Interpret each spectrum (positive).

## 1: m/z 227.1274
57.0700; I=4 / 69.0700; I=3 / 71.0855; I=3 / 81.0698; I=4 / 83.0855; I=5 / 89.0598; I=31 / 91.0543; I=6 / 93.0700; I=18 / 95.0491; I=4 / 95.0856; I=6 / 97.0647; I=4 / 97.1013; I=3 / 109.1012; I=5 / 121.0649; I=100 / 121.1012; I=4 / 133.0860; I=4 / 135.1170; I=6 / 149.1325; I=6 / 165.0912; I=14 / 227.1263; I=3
Best ion formula, uncertain: C12H19O4+. (p = 0.82). Elutes at 5.8 min.
Peak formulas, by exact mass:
227.1263 = C12H19O4+ precursor
165.0912 = C10H13O2+ loss of C2H6O2
149.1325 = C11H17+ loss of CH2O4
135.1170 = C10H15+ loss of C2H4O4
133.0860 = C6H13O3+ loss of C6H6O
121.0649 = C8H9O+ loss of C4H10O3
109.1012 = C8H13+ loss of C4H6O4
95.0856 = C7H11+ loss of C5H8O4
95.0491 = C6H7O+ loss of C6H12O3
93.0700 = C7H9+ loss of C5H10O4
91.0543 = C7H7+ loss of C5H12O4
89.0598 = C4H9O2+ loss of C8H10O2
83.0855 = C6H11+ loss of C6H8O4
81.0698 = C6H9+ loss of C6H10O4

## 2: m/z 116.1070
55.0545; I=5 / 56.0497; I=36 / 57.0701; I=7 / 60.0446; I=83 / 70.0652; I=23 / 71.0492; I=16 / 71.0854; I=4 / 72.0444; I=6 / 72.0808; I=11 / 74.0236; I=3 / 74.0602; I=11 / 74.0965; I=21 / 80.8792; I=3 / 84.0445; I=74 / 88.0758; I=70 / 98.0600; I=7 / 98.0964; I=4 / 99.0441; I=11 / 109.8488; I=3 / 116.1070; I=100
Composition C6H14NO+; not identified further. (p = 1.00). Elutes at 10.6 min.
Peak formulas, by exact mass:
116.1070 = C6H14NO+ precursor
98.0964 = C6H12N+ loss of H2O
88.0758 = C4H10NO+ loss of C2H4
74.0965 = C4H12N+ loss of C2H2O
74.0602 = C3H8NO+ loss of C3H6
72.0808 = C4H10N+ loss of C2H4O
72.0444 = C3H6NO+ loss of C3H8
71.0854 = C5H11+ loss of CH3NO
71.0492 = C4H7O+ loss of C2H7N
70.0652 = C4H8N+ loss of C2H6O
60.0446 = C2H6NO+ loss of C4H8
57.0701 = C4H9+ loss of C2H5NO
56.0497 = C3H6N+ loss of C3H8O
55.0545 = C4H7+ loss of C2H7NO

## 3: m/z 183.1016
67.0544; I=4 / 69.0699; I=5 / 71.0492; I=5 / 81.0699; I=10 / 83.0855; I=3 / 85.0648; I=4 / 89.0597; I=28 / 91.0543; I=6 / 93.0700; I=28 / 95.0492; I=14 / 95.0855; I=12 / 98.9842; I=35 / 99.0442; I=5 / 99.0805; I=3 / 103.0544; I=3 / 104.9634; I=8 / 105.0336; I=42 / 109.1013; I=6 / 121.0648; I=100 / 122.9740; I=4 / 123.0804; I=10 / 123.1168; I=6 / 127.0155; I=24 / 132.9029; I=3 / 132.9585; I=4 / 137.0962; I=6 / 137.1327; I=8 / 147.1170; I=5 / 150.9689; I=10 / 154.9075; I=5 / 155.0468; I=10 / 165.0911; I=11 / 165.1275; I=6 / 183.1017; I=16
Likely formula C10H14O3 ([M+H]+, ion C10H15O3+). (p = 0.91). Elutes at 2.0 min.
Possible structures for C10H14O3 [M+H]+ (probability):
2-(2-phenoxyethoxy)ethanol, OCCOCCOc1ccccc1: 0.35
something else: 0.65
Peak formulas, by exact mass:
183.1017 = C10H15O3+ precursor
165.0911 = C10H13O2+ loss of H2O
137.0962 = C9H13O+ loss of CH2O2
123.0804 = C8H11O+ loss of C2H4O2
121.0648 = C8H9O+ loss of C2H6O2
109.1013 = C8H13+ loss of C2H2O3
105.0336 = C7H5O+ loss of C3H10O2
99.0442 = C5H7O2+ loss of C5H8O
95.0855 = C7H11+ loss of C3H4O3
95.0492 = C6H7O+ loss of C4H8O2
93.0700 = C7H9+ loss of C3H6O3
91.0543 = C7H7+ loss of C3H8O3
89.0597 = C4H9O2+ loss of C6H6O
81.0699 = C6H9+ loss of C4H6O3
71.0492 = C4H7O+ loss of C6H8O2
69.0699 = C5H9+ loss of C5H6O3

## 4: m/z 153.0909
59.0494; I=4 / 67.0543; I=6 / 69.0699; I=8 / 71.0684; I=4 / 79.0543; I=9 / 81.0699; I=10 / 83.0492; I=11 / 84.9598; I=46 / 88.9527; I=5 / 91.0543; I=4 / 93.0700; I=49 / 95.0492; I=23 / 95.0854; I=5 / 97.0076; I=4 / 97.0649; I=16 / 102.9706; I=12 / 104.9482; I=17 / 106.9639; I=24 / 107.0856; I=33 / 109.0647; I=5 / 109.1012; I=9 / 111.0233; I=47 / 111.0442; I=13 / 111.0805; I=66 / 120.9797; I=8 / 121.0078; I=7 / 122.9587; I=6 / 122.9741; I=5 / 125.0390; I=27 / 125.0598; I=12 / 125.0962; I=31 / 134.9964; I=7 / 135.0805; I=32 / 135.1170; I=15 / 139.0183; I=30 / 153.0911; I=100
Composition C9H13O2+; not identified further. (p = 0.98). Elutes at 9.7 min.
Peak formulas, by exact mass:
153.0911 = C9H13O2+ precursor
135.0805 = C9H11O+ loss of H2O
125.0962 = C8H13O+ loss of CO
125.0598 = C7H9O2+ loss of C2H4
111.0805 = C7H11O+ loss of C2H2O
111.0442 = C6H7O2+ loss of C3H6
109.1012 = C8H13+ loss of CO2
109.0647 = C7H9O+ loss of C2H4O
107.0856 = C8H11+ loss of CH2O2
97.0649 = C6H9O+ loss of C3H4O
95.0854 = C7H11+ loss of C2H2O2
95.0492 = C6H7O+ loss of C3H6O
93.0700 = C7H9+ loss of C2H4O2
91.0543 = C7H7+ loss of C2H6O2
83.0492 = C5H7O+ loss of C4H6O
81.0699 = C6H9+ loss of C3H4O2
79.0543 = C6H7+ loss of C3H6O2
69.0699 = C5H9+ loss of C4H4O2
67.0543 = C5H7+ loss of C4H6O2
59.0494 = C3H7O+ loss of C6H6O

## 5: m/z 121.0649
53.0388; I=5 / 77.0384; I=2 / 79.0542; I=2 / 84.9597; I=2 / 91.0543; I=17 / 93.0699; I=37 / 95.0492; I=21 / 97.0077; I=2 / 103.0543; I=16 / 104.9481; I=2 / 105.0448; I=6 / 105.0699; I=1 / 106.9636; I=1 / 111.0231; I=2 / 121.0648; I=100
Composition C8H9O+; not identified further. (p = 1.00). Elutes at 1.2 min.
Peak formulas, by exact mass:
121.0648 = C8H9O+ precursor
103.0543 = C8H7+ loss of H2O
95.0492 = C6H7O+ loss of C2H2
93.0699 = C7H9+ loss of CO
91.0543 = C7H7+ loss of CH2O
79.0542 = C6H7+ loss of C2H2O
77.0384 = C6H5+ loss of C2H4O
53.0388 = C4H5+ loss of C4H4O

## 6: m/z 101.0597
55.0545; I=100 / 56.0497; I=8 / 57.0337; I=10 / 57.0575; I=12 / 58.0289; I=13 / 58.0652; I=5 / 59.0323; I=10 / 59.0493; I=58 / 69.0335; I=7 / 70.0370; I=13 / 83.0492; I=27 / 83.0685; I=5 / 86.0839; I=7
Likely formula C5H8O2 ([M+H]+, ion C5H9O2+). (p = 0.98). Elutes at 2.0 min.
Possible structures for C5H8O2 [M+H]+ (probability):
5-valerolactone, O=C1CCCCO1: 0.13
Gamma-Valerolactone, CC1CCC(=O)O1: 0.07
Glutaraldehyde, O=CCCCC=O: 0.05
Acetylacetone, CC(=O)CC(C)=O: 0.04
something else: 0.71
Peak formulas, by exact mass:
83.0492 = C5H7O+ loss of H2O
69.0335 = C4H5O+ loss of CH4O
59.0493 = C3H7O+ loss of C2H2O
57.0337 = C3H5O+ loss of C2H4O
55.0545 = C4H7+ loss of CH2O2

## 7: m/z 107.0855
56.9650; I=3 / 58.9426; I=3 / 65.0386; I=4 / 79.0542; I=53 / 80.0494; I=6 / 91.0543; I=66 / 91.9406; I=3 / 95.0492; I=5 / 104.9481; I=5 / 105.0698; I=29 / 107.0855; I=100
Composition C8H11+; not identified further. (p = 1.00). Elutes at 3.6 min.
Possible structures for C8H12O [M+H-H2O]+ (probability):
2,5-dimethylcyclohexa-2,4-dien-1-ol, CC1=CC=C(C)C(O)C1: 0.07
1,5-dimethylcyclohexa-2,4-dien-1-ol, CC1=CC=CC(C)(O)C1: 0.06
1,4-dimethylcyclohexa-2,4-dien-1-ol, CC1=CCC(C)(O)C=C1: 0.05
something else: 0.82
Peak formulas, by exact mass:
107.0855 = C8H11+ precursor
91.0543 = C7H7+ loss of CH4
79.0542 = C6H7+ loss of C2H4
65.0386 = C5H5+ loss of C3H6

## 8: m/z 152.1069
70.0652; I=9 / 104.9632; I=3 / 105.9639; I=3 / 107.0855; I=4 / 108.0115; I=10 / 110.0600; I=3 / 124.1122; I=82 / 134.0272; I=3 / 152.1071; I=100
Composition C9H14NO+; not identified further. (p = 0.99). Elutes at 3.7 min.
Peak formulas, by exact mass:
152.1071 = C9H14NO+ precursor
124.1122 = C8H14N+ loss of CO
107.0855 = C8H11+ loss of CH3NO
70.0652 = C4H8N+ loss of C5H6O

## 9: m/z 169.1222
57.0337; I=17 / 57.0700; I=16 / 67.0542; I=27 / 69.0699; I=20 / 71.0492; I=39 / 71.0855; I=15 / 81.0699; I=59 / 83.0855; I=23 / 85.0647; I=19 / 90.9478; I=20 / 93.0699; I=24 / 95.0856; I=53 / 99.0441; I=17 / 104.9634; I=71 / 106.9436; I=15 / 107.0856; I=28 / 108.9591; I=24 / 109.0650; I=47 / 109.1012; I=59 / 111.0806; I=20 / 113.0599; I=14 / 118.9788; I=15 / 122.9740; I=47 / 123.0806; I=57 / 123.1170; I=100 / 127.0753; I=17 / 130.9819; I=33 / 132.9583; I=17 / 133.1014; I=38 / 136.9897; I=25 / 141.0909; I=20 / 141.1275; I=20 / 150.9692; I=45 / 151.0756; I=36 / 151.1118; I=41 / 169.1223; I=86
Composition C10H17O2+; not identified further. (p = 1.00). Elutes at 6.5 min.
Possible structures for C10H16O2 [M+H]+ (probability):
jasmolactone, CC=CCCC1CCCC(=O)O1: 0.20
Massoia lactone, CCCCCC1CC=CC(=O)O1: 0.13
Chrysanthemic acid, CC(C)=CC1C(C(=O)O)C1(C)C: 0.04
something else: 0.63
Peak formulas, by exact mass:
169.1223 = C10H17O2+ precursor
151.1118 = C10H15O+ loss of H2O
141.1275 = C9H17O+ loss of CO
141.0909 = C8H13O2+ loss of C2H4
133.1014 = C10H13+ loss of 2 H2O
127.0753 = C7H11O2+ loss of C3H6
123.1170 = C9H15+ loss of CH2O2
123.0806 = C8H11O+ loss of C2H6O
113.0599 = C6H9O2+ loss of C4H8
111.0806 = C7H11O+ loss of C3H6O
109.1012 = C8H13+ loss of C2H4O2
109.0650 = C7H9O+ loss of C3H8O
107.0856 = C8H11+ loss of C2H6O2
99.0441 = C5H7O2+ loss of C5H10
95.0856 = C7H11+ loss of C3H6O2
93.0699 = C7H9+ loss of C3H8O2
85.0647 = C5H9O+ loss of C5H8O
83.0855 = C6H11+ loss of C4H6O2
81.0699 = C6H9+ loss of C4H8O2
71.0855 = C5H11+ loss of C5H6O2
71.0492 = C4H7O+ loss of C6H10O
69.0699 = C5H9+ loss of C5H8O2
67.0542 = C5H7+ loss of C5H10O2
57.0700 = C4H9+ loss of C6H8O2
57.0337 = C3H5O+ loss of C7H12O

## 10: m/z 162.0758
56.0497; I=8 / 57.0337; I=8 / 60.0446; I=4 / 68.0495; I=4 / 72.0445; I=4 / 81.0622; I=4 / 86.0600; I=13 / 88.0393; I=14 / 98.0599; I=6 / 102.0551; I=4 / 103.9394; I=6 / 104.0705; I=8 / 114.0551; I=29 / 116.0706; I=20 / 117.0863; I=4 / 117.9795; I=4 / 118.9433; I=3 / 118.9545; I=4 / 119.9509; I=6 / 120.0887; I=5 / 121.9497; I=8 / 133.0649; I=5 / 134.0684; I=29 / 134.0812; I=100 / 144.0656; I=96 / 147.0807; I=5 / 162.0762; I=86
Likely formula C6H11NO4 ([M+H]+, ion C6H12NO4+). (p = 0.76). Elutes at 1.4 min.
Peak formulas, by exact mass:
162.0762 = C6H12NO4+ precursor
144.0656 = C6H10NO3+ loss of H2O
134.0812 = C5H12NO3+ loss of CO
116.0706 = C5H10NO2+ loss of CH2O2
114.0551 = C5H8NO2+ loss of CH4O2
104.0705 = C4H10NO2+ loss of C2H2O2
98.0599 = C5H8NO+ loss of CH2O2 + H2O
88.0393 = C3H6NO2+ loss of C3H6O2
86.0600 = C4H8NO+ loss of C2H4O3
72.0445 = C3H6NO+ loss of C3H6O3
68.0495 = C4H6N+ loss of C2H6O4
57.0337 = C3H5O+ loss of C3H7NO3
56.0497 = C3H6N+ loss of C3H6O4

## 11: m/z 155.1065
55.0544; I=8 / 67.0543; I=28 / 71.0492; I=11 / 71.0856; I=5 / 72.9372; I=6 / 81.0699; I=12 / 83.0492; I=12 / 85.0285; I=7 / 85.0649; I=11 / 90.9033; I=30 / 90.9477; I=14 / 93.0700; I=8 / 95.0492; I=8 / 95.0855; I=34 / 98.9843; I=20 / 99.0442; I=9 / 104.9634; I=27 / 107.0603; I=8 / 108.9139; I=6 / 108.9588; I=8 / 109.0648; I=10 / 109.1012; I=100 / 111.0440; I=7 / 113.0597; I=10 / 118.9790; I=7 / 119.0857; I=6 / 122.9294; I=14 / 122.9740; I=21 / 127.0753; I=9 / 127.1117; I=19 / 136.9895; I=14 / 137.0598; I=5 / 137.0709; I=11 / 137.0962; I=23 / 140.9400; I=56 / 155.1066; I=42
Likely formula C9H14O2 ([M+H]+, ion C9H15O2+). (p = 0.93). Elutes at 2.2 min.
Peak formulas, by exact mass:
155.1066 = C9H15O2+ precursor
137.0962 = C9H13O+ loss of H2O
127.1117 = C8H15O+ loss of CO
127.0753 = C7H11O2+ loss of C2H4
119.0857 = C9H11+ loss of 2 H2O
113.0597 = C6H9O2+ loss of C3H6
111.0440 = C6H7O2+ loss of C3H8
109.1012 = C8H13+ loss of CH2O2
109.0648 = C7H9O+ loss of C2H6O
99.0442 = C5H7O2+ loss of C4H8
95.0855 = C7H11+ loss of C2H4O2
95.0492 = C6H7O+ loss of C3H8O
93.0700 = C7H9+ loss of C2H6O2
85.0649 = C5H9O+ loss of C4H6O
85.0285 = C4H5O2+ loss of C5H10
83.0492 = C5H7O+ loss of C4H8O
81.0699 = C6H9+ loss of C3H6O2
71.0856 = C5H11+ loss of C4H4O2
71.0492 = C4H7O+ loss of C5H8O
67.0543 = C5H7+ loss of C4H8O2
55.0544 = C4H7+ loss of C5H8O2

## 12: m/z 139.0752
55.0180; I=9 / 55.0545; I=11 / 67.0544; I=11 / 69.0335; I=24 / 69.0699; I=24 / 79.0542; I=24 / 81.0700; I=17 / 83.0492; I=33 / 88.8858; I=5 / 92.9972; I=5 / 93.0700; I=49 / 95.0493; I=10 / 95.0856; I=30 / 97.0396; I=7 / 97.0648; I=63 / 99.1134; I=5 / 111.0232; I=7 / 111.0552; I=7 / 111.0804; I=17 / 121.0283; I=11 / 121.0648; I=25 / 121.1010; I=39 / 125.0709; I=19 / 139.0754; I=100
Likely formula C8H10O2 ([M+H]+, ion C8H11O2+). (p = 0.92). Elutes at 7.9 min.
Peak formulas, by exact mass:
139.0754 = C8H11O2+ precursor
121.0648 = C8H9O+ loss of H2O
111.0804 = C7H11O+ loss of CO
97.0648 = C6H9O+ loss of C2H2O
95.0856 = C7H11+ loss of CO2
95.0493 = C6H7O+ loss of C2H4O
93.0700 = C7H9+ loss of CH2O2
83.0492 = C5H7O+ loss of C3H4O
81.0700 = C6H9+ loss of C2H2O2
79.0542 = C6H7+ loss of C2H4O2
69.0699 = C5H9+ loss of C3H2O2
69.0335 = C4H5O+ loss of C4H6O
67.0544 = C5H7+ loss of C3H4O2
55.0545 = C4H7+ loss of C4H4O2
55.0180 = C3H3O+ loss of C5H8O

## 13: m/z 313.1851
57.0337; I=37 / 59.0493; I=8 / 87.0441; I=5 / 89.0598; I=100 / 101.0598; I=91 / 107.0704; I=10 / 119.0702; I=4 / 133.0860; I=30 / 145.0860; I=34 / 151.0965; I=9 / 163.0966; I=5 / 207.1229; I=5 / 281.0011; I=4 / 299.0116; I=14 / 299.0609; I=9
Likely formula C13H28O8 ([M+H]+, ion C13H29O8+). Likely class: Glycerolipids. (p = 0.99). Elutes at 10.1 min.
Possible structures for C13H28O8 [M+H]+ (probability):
OCCOCCOCCOCC(O)COCCOCCO (in silico): 0.13
OCCOCCOCCOCC(CO)OCCOCCO: 0.08
OCCOCCOCC(COCCO)OCCOCCO: 0.04
pentaerythritol ethoxylate (3/4 EO/OH), OCCOCC(COCCO)(COCCO)COCCO: 0.03
something else: 0.72
Peak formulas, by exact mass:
207.1229 = C9H19O5+ loss of C4H10O3
163.0966 = C7H15O4+ loss of C6H14O4
151.0965 = C6H15O4+ loss of C7H14O4
145.0860 = C7H13O3+ loss of C6H16O5
133.0860 = C6H13O3+ loss of C7H16O5
119.0702 = C5H11O3+ loss of C8H18O5
107.0704 = C4H11O3+
101.0598 = C5H9O2+
89.0598 = C4H9O2+
87.0441 = C4H7O2+
59.0493 = C3H7O+
57.0337 = C3H5O+

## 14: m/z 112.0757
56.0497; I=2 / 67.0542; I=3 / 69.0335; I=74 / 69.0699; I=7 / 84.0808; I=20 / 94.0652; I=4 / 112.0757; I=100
Composition C6H10NO+; not identified further. Likely class: Pyrrolidines. (p = 1.00). Elutes at 6.1 min.
Peak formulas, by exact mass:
112.0757 = C6H10NO+ precursor
94.0652 = C6H8N+ loss of H2O
84.0808 = C5H10N+ loss of CO
69.0699 = C5H9+ loss of HNCO
69.0335 = C4H5O+ loss of C2H5N
67.0542 = C5H7+ loss of CH3NO

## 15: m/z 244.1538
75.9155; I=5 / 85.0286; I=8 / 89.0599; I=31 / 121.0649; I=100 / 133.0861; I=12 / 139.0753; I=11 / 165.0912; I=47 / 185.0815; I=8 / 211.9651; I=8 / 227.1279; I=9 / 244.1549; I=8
Composition C12H22NO4+; not identified further. Likely class: Phenol ethers. (p = 0.99). Elutes at 9.7 min.
Peak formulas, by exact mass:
244.1549 = C12H22NO4+ precursor
227.1279 = C12H19O4+ loss of NH3
185.0815 = C9H13O4+ loss of C3H9N
165.0912 = C10H13O2+ loss of C2H9NO2
139.0753 = C8H11O2+ loss of C4H11NO2
133.0861 = C6H13O3+ loss of C6H9NO
121.0649 = C8H9O+ loss of C4H13NO3
89.0599 = C4H9O2+ loss of C8H13NO2
85.0286 = C4H5O2+ loss of C8H17NO2

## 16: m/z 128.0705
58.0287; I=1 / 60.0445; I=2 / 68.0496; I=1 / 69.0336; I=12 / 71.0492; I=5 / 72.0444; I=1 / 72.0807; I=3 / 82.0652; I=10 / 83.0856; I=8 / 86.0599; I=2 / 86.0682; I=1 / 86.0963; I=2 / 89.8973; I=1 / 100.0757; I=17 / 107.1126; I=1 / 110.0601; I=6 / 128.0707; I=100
Likely formula C6H9NO2 ([M+H]+, ion C6H10NO2+). (p = 0.85). Elutes at 9.2 min.
Peak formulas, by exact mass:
128.0707 = C6H10NO2+ precursor
110.0601 = C6H8NO+ loss of H2O
100.0757 = C5H10NO+ loss of CO
86.0599 = C4H8NO+ loss of C2H2O
82.0652 = C5H8N+ loss of CH2O2
72.0807 = C4H10N+ loss of C2O2
72.0444 = C3H6NO+ loss of C3H4O
71.0492 = C4H7O+ loss of C2H3NO
69.0336 = C4H5O+ loss of C2H5NO
68.0496 = C4H6N+ loss of C2H4O2
60.0445 = C2H6NO+ loss of C4H4O
58.0287 = C2H4NO+ loss of C4H6O

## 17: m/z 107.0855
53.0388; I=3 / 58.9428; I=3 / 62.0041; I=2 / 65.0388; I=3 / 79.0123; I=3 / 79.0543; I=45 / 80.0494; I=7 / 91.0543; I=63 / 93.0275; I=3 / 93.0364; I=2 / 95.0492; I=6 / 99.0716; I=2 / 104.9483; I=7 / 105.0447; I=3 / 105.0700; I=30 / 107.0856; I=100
Composition C8H11+; not identified further. (p = 1.00). Elutes at 4.0 min.
Possible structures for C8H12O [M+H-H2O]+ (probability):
2,5-dimethylcyclohexa-2,4-dien-1-ol, CC1=CC=C(C)C(O)C1: 0.07
1,5-dimethylcyclohexa-2,4-dien-1-ol, CC1=CC=CC(C)(O)C1: 0.06
1,4-dimethylcyclohexa-2,4-dien-1-ol, CC1=CCC(C)(O)C=C1: 0.05
something else: 0.82
Peak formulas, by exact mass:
107.0856 = C8H11+ precursor
91.0543 = C7H7+ loss of CH4
79.0543 = C6H7+ loss of C2H4
65.0388 = C5H5+ loss of C3H6
53.0388 = C4H5+ loss of C4H6

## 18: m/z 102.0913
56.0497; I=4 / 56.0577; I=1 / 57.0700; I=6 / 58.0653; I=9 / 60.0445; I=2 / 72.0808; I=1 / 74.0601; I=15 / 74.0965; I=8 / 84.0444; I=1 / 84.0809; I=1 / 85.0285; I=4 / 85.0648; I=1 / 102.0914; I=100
Composition C5H12NO+; not identified further. Likely class: Carboxylic acids and derivatives. (p = 1.00). Elutes at 1.2 min.
Peak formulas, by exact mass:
102.0914 = C5H12NO+ precursor
85.0648 = C5H9O+ loss of NH3
84.0809 = C5H10N+ loss of H2O
74.0965 = C4H12N+ loss of CO
74.0601 = C3H8NO+ loss of C2H4
72.0808 = C4H10N+ loss of CH2O
60.0445 = C2H6NO+ loss of C3H6
58.0653 = C3H8N+ loss of C2H4O
57.0700 = C4H9+ loss of CH3NO
56.0497 = C3H6N+ loss of C2H6O

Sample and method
Instrument: Q Exactive HF
Preparation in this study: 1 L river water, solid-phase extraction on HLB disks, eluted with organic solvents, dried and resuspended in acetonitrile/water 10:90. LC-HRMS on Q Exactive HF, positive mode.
This injection: material: river surface water; method: LC-HRMS Q Exactive HF, positive mode; extract: solid-phase extraction (HLB disk), acetonitrile/water 10:90; setting: river, Luxembourg monitoring
Title: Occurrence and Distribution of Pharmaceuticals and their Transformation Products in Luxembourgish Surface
